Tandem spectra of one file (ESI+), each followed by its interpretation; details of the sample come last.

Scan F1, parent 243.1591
**Strong, >10%** 93.0704 [C7H9+ (C6H14O4 lost)]; 99.0446 [C5H7O2+ (C8H16O2 lost)]; 107.0860 [C8H11+ (C5H12O4 lost)]; 109.0651 [C7H9O+ (C6H14O3 lost)]; 123.1171 [C9H15+ (C4H8O4 lost)]; 133.1013 [C10H13+ (C3H10O4 lost)]; 139.1118 [C9H15O+ (C4H8O3 lost)]; 173.1326; 191.1432; 209.1537
Annotation?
Ion C13H23O4+, likely [M+H]+ of C13H22O4; structure open. Observed at 394 s.

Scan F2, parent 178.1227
**Strong, >10%** 105.0339 [C7H5O+ (C4H11N lost)]; 178.1227 [C11H16NO+ precursor]
**Weak, <10%** 88.0221; 91.0548; 119.0494 [C8H7O+ (C3H9N lost)]
Which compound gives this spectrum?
Composition C11H16NO+; not identified further. Observed at 398 s.

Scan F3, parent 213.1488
**Strong, >10%** 109.1015 [C8H13+ (C4H8O3 lost)]; 111.0808 [C7H11O+ (C5H10O2 lost)]; 119.0858 [C9H11+ (C3H10O3 lost)]; 121.1014 [C9H13+ (C3H8O3 lost)]; 137.0962 [C9H13O+ (C3H8O2 lost)]; 149.1326 [C11H17+ (CH2O2 + H2O lost)]; 153.0911 [C9H13O2+ (C3H8O lost)]; 177.1274 [C12H17O+ (2 H2O lost)]; 195.1380 [C12H19O2+ (H2O lost)]; 213.1452
What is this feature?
Ion C12H21O3+, likely [M+H]+ of C12H20O3; structure open. Observed at 403 s.

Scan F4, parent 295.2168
**Strong, >10%** 117.0701 [C9H9+ (C11H18N2 lost)]; 148.1121 [C10H14N+ (C10H13N lost)]; 295.2168 [C20H27N2+ precursor]
**Weak, <10%** 91.0547 [C7H7+]; 111.0918 [C6H11N2+ (C14H16 lost)]; 134.0964 [C9H12N+ (C11H15N lost)]; 162.1276 [C11H16N+ (C9H11N lost)]; 202.1465 [C13H18N2+•]; 203.1544 [C13H19N2+ (C7H8 lost)]; 204.1619
What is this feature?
Composition C20H27N2+; not identified further. Class: Organonitrogen compounds. Observed at 404 s.

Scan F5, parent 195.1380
**Strong, >10%** 109.1015 [C8H13+ (C4H6O2 lost)]; 111.0808 [C7H11O+ (C5H8O lost)]; 119.0857 [C9H11+ (C3H8O2 lost)]; 121.1015 [C9H13+ (C3H6O2 lost)]; 135.1170 [C10H15+ (C2H4O2 lost)]; 136.0475; 137.0962 [C9H13O+ (C3H6O lost)]; 149.1326 [C11H17+ (CH2O2 lost)]; 177.1275 [C12H17O+ (H2O lost)]; 195.1385 [C12H19O2+ precursor]
Identity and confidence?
Composition C12H19O2+; not identified further. Observed at 405 s.

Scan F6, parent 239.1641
**Strong, >10%** 101.0601 [C5H9O2+ (C9H14O lost)]; 121.1014 [C9H13+ (C5H10O3 lost)]; 123.0807 [C8H11O+ (C6H12O2 lost)]; 163.1118 [C11H15O+ (C3H8O2 lost)]
**Weak, <10%** 139.1117 [C9H15O+ (C5H8O2 lost)]; 145.1012; 181.1223 [C11H17O2+ (C3H6O lost)]; 203.1433; 239.1637 [C14H23O3+ precursor]
Identity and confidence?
Composition C14H23O3+; not identified further. Observed at 406 s.

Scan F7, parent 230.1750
**Strong, >10%** 121.1014 [C9H13+ (C3H11NO3 lost)]; 137.0962 [C9H13O+ (C3H11NO2 lost)]; 149.1326 [C11H17+ (CH7NO3 lost)]; 177.1274 [C12H17O+ (2 H2O + NH3 lost)]; 195.1381 [C12H19O2+ (H2O + NH3 lost)]; 213.1484 [C12H21O3+ (NH3 lost)]
**Weak, <10%** 109.1016 [C8H13+ (C4H11NO3 lost)]; 111.0808 [C7H11O+ (C5H13NO2 lost)]; 119.0857 [C9H11+ (C3H13NO3 lost)]; 135.1170 [C10H15+ (C2H9NO3 lost)]
Best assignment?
Ion C12H24NO3+, likely [M+NH4]+ of C12H20O3; structure open. Class: Lactones. Observed at 407 s.

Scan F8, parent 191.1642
**Strong, >10%** 97.1017 [C7H13+ (C3H10O3 lost)]; 100.0762; 115.1122 [C7H15O+ (C3H8O2 lost)]; 117.0915 [C6H13O2+ (C4H10O lost)]; 167.9777
**Weak, <10%** 99.0811 [C6H11O+ (C4H12O2 lost)]; 101.0967 [C6H13O+ (C4H10O2 lost)]; 105.9633; 139.9823; 168.0254
Annotation?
Ion C10H23O3+, likely [M+H]+ of C10H22O3; structure open. Class: Organooxygen compounds. Observed at 409 s.
Candidates for C10H22O3 [M+H]+, with the chance of each: 0.21 1-(1-butoxypropan-2-yloxy)propan-2-ol, CCCCOCC(C)OCC(C)O | 0.79 other

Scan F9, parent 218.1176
**Strong, >10%** 146.0602 [C9H8NO+ (C4H8O lost)]; 158.0966 [C11H12N+ (C2H4O2 lost)]; 186.0914 [C12H12NO+ (CH4O lost)]; 218.1177 [C13H16NO2+ precursor]
Best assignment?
Composition C13H16NO2+; not identified further. Observed at 415 s.

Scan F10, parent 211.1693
**Strong, >10%** 93.0704 [C7H9+ (C6H14O2 lost)]; 95.0860 [C7H11+ (C6H12O2 lost)]; 99.0445 [C5H7O2+ (C8H16 lost)]; 107.0860 [C8H11+ (C5H12O2 lost)]; 119.0858; 125.0963 [C8H13O+ (C5H10O lost)]; 133.1013 [C10H13+ (C3H10O2 lost)]; 135.1170 [C10H15+ (C3H8O2 lost)]; 151.1118 [C10H15O+ (C3H8O lost)]; 175.1483 [C13H19+ (2 H2O lost)]
Best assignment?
Ion C13H23O2+, likely [M+H]+ of C13H22O2; structure open. Observed at 415 s.

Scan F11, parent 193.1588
**Strong, >10%** 93.0704 [C7H9+ (C6H12O lost)]; 107.0860 [C8H11+ (C5H10O lost)]; 119.0858 [C9H11+ (C4H10O lost)]; 133.1014 [C10H13+ (C3H8O lost)]; 135.1170 [C10H15+ (C3H6O lost)]; 175.1483 [C13H19+ (H2O lost)]; 193.1589 [C13H21O+ precursor]
**Weak, <10%** 81.0705 [C6H9+ (C7H12O lost)]; 95.0860 [C7H11+ (C6H10O lost)]; 105.0704 [C8H9+ (C5H12O lost)]
Identity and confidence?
Ion C13H21O+, likely [M+H]+ of C13H20O; structure open. Observed at 415 s.
Candidates for C13H20O [M+H]+, with the chance of each: 0.10 Ionone, CC(=O)C=CC1C(C)=CCCC1(C)C | 0.05 1-(3-methyl-6-prop-1-en-2-ylcyclohex-2-en-1-yl)propan-2-one, C=C(C)C1CCC(C)=CC1CC(C)=O | 0.04 pseudoionone, CC(=O)C=CC=C(C)CCC=C(C)C | 0.81 other

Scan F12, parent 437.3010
**Strong, >10%** 369.2538 [C23H33N2O2+ (CH8O3 lost)]; 387.2645 [C23H35N2O3+ (CH6O2 lost)]; 401.2793; 405.2750 [C23H37N2O4+ (CH4O lost)]; 419.2897; 437.3011 [C24H41N2O5+ precursor]
**Weak, <10%** 98.0971 [C6H12N+]; 230.1892; 248.2008 [C16H26NO+ (C8H15NO4 lost)]; 405.2206
Best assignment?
Ion C24H41N2O5+, likely [M+H]+ of C24H40N2O5; structure open. Observed at 417 s.

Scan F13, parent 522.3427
**Strong, >10%** 110.0968 [C7H12N+]; 434.3265 [C26H44NO4+ (C3H4O3 lost)]; 504.3322 [C29H46NO6+ (H2O lost)]; 522.3430 [C29H48NO7+ precursor]
**Weak, <10%** 93.0705 [C7H9+]; 150.1282; 416.3157 [C26H42NO3+ (C3H6O4 lost)]; 486.3222 [C29H44NO5+ (2 H2O lost)]
What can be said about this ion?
Composition C29H48NO7+; not identified further. Observed at 418 s.

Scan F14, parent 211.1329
**Strong, >10%** 93.0705 [C7H9+ (C5H10O3 lost)]; 95.0861 [C7H11+ (C5H8O3 lost)]; 99.0446 [C5H7O2+ (C7H12O lost)]; 107.0860 [C8H11+ (C4H8O3 lost)]; 119.0858 [C9H11+ (C3H8O3 lost)]; 133.1013 [C10H13+ (C2H6O3 lost)]; 135.1170 [C10H15+ (C2H4O3 lost)]; 147.1169 [C11H15+ (CH2O2 + H2O lost)]; 151.1118 [C10H15O+ (C2H4O2 lost)]; 175.1483
Which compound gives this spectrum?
Composition C12H19O3+; not identified further. Observed at 418 s.

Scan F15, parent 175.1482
**Strong, >10%** 81.0706 [C6H9+ (C7H10 lost)]; 88.0222; 95.0861 [C7H11+ (C6H8 lost)]; 105.0703 [C8H9+ (C5H10 lost)]; 119.0858 [C9H11+ (C4H8 lost)]; 130.0324; 133.1014 [C10H13+ (C3H6 lost)]; 175.1482 [C13H19+ precursor]
**Weak, <10%** 107.0856 [C8H11+ (C5H8 lost)]; 147.1169 [C11H15+ (C2H4 lost)]
Annotation?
Composition C13H19+; not identified further. Observed at 421 s.
Candidates for C13H20O [M+H-H2O]+, with the chance of each: 0.12 2,5,5-trimethyl-1,3,6,7-tetrahydronaphthalen-2-ol, CC1(O)CC=C2C(=CCCC2(C)C)C1 | 0.03 CC1=CC2=CC(O)CC(C)(C)C2CC1 (in silico) | 0.85 other

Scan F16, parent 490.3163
**Strong, >10%** 110.0968 [C7H12N+]; 416.3158 [C26H42NO3+ (C2H2O3 lost)]; 472.3058 [C28H42NO5+ (H2O lost)]; 490.3163 [C28H44NO6+ precursor]
**Weak, <10%** 93.0704 [C7H9+]; 150.1276; 454.2947
What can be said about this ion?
Composition C28H44NO6+; not identified further. Observed at 423 s.

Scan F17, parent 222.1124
**Strong, >10%** 134.0602 [C8H8NO+ (C4H8O2 lost)]; 194.0813 [C10H12NO3+ (C2H4 lost)]; 222.1124 [C12H16NO3+ precursor]
**Weak, <10%** 101.0601 [C5H9O2+ (C7H7NO lost)]; 122.0603 [C7H8NO+ (C5H8O2 lost)]; 136.0760
Annotation?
Composition C12H16NO3+; not identified further. Observed at 427 s.

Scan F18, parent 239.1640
**Strong, >10%** 101.0602 [C5H9O2+ (C9H14O lost)]; 105.0339 [C7H5O+ (C7H18O2 lost)]; 121.1015 [C9H13+ (C5H10O3 lost)]; 123.0807 [C8H11O+ (C6H12O2 lost)]
**Weak, <10%** 139.1118 [C9H15O+ (C5H8O2 lost)]; 145.1012; 163.0754; 163.1118 [C11H15O+ (C3H8O2 lost)]; 181.1223 [C11H17O2+ (C3H6O lost)]; 203.1432
Annotation?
Composition C14H23O3+; not identified further. Observed at 427 s.

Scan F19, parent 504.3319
**Strong, >10%** 110.0968 [C7H12N+]; 486.3217 [C29H44NO5+ (H2O lost)]; 504.3322 [C29H46NO6+ precursor]
**Weak, <10%** 93.0705 [C7H9+]; 430.3319 [C27H44NO3+ (C2H2O3 lost)]; 476.3361
Best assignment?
Composition C29H46NO6+; not identified further. Observed at 430 s.

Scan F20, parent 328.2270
**Strong, >10%** 200.1436 [C14H18N+ (C7H12O2 lost)]; 215.1671 [C15H21N+•]; 328.2273 [C21H30NO2+ precursor]
**Weak, <10%** 144.0811 [C10H10N+ (C11H20O2 lost)]; 146.0965 [C10H12N+ (C11H18O2 lost)]; 186.1282 [C13H16N+ (C8H14O2 lost)]; 187.1356; 212.1439 [C15H18N+ (C6H12O2 lost)]; 214.1593 [C15H20N+ (C6H10O2 lost)]
What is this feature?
Composition C21H30NO2+; not identified further. Observed at 439 s.

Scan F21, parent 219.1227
**Strong, >10%** 75.0448 [C3H7O2+ (C7H12O3 lost)]; 89.0239 [C3H5O3+ (C7H14O2 lost)]; 103.0758 [C5H11O2+ (C5H8O3 lost)]; 117.0550 [C5H9O3+ (C5H10O2 lost)]
Which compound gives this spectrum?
Ion C10H19O5+, likely [M+H]+ of C10H18O5; structure open. Observed at 439 s.
Candidates for C10H18O5 [M+H]+, with the chance of each: 0.08 diethyl 2-ethoxy-2-methylpropanedioate, CCOC(=O)C(C)(OCC)C(=O)OCC | 0.07 ethyl 4,4-diethoxy-2-oxobutanoate, CCOC(=O)C(=O)CC(OCC)OCC | 0.04 ethyl 4,4-diethoxy-3-oxobutanoate, CCOC(=O)CC(=O)C(OCC)OCC | 0.81 other

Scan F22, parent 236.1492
**Strong, >10%** 103.0758 [C5H11O2+ (C5H11NO3 lost)]; 117.0550 [C5H9O3+ (C5H13NO2 lost)]; 159.0653 [C7H11O4+ (C3H11NO lost)]
**Weak, <10%** 75.0448 [C3H7O2+ (C7H15NO3 lost)]; 89.0239 [C3H5O3+ (C7H17NO2 lost)]
Best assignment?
Composition C10H22NO5+; not identified further. Observed at 441 s.

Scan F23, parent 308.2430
**Strong, >10%** 81.0703 [C6H9+]; 99.0809 [C6H11O+]; 115.0758 [C6H11O2+ (C9H23NO3 lost)]; 117.0915 [C6H13O2+ (C9H21NO3 lost)]; 157.1225 [C9H17O2+ (C6H17NO3 lost)]; 219.1748 [C15H23O+ (H11NO4 lost)]; 221.1815; 291.2165 [C15H31O5+ (NH3 lost)]
**Weak, <10%** 101.0965 [C6H13O+]; 220.1782
What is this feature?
Ion C15H34NO5+, likely [M+NH4]+ of C15H30O5; structure open. Observed at 442 s.

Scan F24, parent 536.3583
**Strong, >10%** 110.0968 [C7H12N+]; 448.3421 [C27H46NO4+ (C3H4O3 lost)]; 518.3475 [C30H48NO6+ (H2O lost)]; 536.3586 [C30H50NO7+ precursor]
**Weak, <10%** 81.0704; 93.0704 [C7H9+]; 430.3322 [C27H44NO3+ (C3H6O4 lost)]; 500.3395 [C30H46NO5+ (2 H2O lost)]
Best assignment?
Composition C30H50NO7+; not identified further. Observed at 445 s.

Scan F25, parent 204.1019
**Strong, >10%** 146.0601 [C9H8NO+ (C3H6O lost)]; 172.0758 [C11H10NO+ (CH4O lost)]; 186.0913 [C12H12NO+ (H2O lost)]; 204.1020 [C12H14NO2+ precursor]
**Weak, <10%** 109.1017; 134.0604 [C8H8NO+ (C4H6O lost)]; 144.0810 [C10H10N+ (C2H4O2 lost)]; 145.0886 [C10H11N+•]; 147.0679; 190.0862 [C11H12NO2+ (CH2 lost)]
What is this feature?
Composition C12H14NO2+; not identified further. Observed at 449 s.
Candidates for C12H13NO2 [M+H]+, with the chance of each: 0.46 4-(5-hydroxy-1H-indol-3-yl)butan-2-one, CC(=O)CCc1c[nH]c2ccc(O)cc12 | 0.54 other

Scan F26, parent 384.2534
**Strong, >10%** 112.0763 [C6H10NO+]; 130.0868 [C6H12NO2+]; 163.0755 [C10H11O2+]; 171.1172 [C13H15+]; 173.1326 [C13H17+]; 211.1484 [C16H19+ (C8H15NO3 lost)]; 253.1596 [C18H21O+ (C6H13NO2 lost)]; 334.1582; 337.2167 [C23H29O2+ (CH5NO lost)]; 384.2530 [C24H34NO3+ precursor]
What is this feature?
Composition C24H34NO3+; not identified further. Observed at 451 s.

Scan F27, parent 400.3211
**Strong, >10%** 302.2478 [C20H32NO+ (C6H10O lost)]; 382.3107 [C26H40NO+ (H2O lost)]; 400.3214 [C26H42NO2+ precursor]
**Weak, <10%** 81.0706 [C6H9+]; 95.0860 [C7H11+]; 105.0702 [C8H9+]; 107.0859 [C8H11+]; 119.0858 [C9H11+]; 145.1012 [C11H13+]; 159.1167 [C12H15+]
Which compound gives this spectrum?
Composition C26H42NO2+; not identified further. Observed at 453 s.

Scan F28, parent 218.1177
**Strong, >10%** 125.0600 [C7H9O2+ (C6H7N lost)]; 146.0601 [C9H8NO+ (C4H8O lost)]; 158.0966 [C11H12N+ (C2H4O2 lost)]; 186.0915 [C12H12NO+ (CH4O lost)]; 218.1178 [C13H16NO2+ precursor]
**Weak, <10%** 97.0654 [C6H9O+ (C7H7NO lost)]; 143.0732; 168.0808 [C12H10N+ (CH6O2 lost)]; 176.9722; 200.1075 [C13H14NO+ (H2O lost)]
What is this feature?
Ion C13H16NO2+, likely [M+H]+ of C13H15NO2; structure open. Observed at 457 s.

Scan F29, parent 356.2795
**Strong, >10%** 81.0705 [C6H9+]; 123.1171 [C9H15+]; 140.1435 [C9H18N+]; 356.2797 [C20H38NO4+ precursor]
**Weak, <10%** 84.0814 [C5H10N+]; 95.0860 [C7H11+]; 121.1014; 139.1119 [C9H15O+]; 217.1434 [C11H21O4+ (C9H17N lost)]
Which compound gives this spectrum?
Composition C20H38NO4+; not identified further. Class: Fatty Acyls. Observed at 459 s.

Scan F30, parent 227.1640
**Strong, >10%** 90.9772; 99.0446 [C5H7O2+ (C8H16O lost)]; 123.0807 [C8H11O+ (C5H12O2 lost)]; 133.1013 [C10H13+ (C3H10O3 lost)]; 151.1118 [C10H15O+ (C3H8O2 lost)]; 153.0910 [C9H13O2+ (C4H10O lost)]; 173.1326 [C13H17+ (3 H2O lost)]; 191.1430 [C13H19O+ (2 H2O lost)]; 209.1538 [C13H21O2+ (H2O lost)]; 227.1624 [C13H23O3+ precursor]
Identity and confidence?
Composition C13H23O3+; not identified further. Observed at 465 s.

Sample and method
Source given for the study: environmental samples
Acquired on: Q Exactive
Sample: material: seawater dissolved organic matter; method: acidic mobile phase; setting: surface seawater, pier
Project: 2D-DOM I
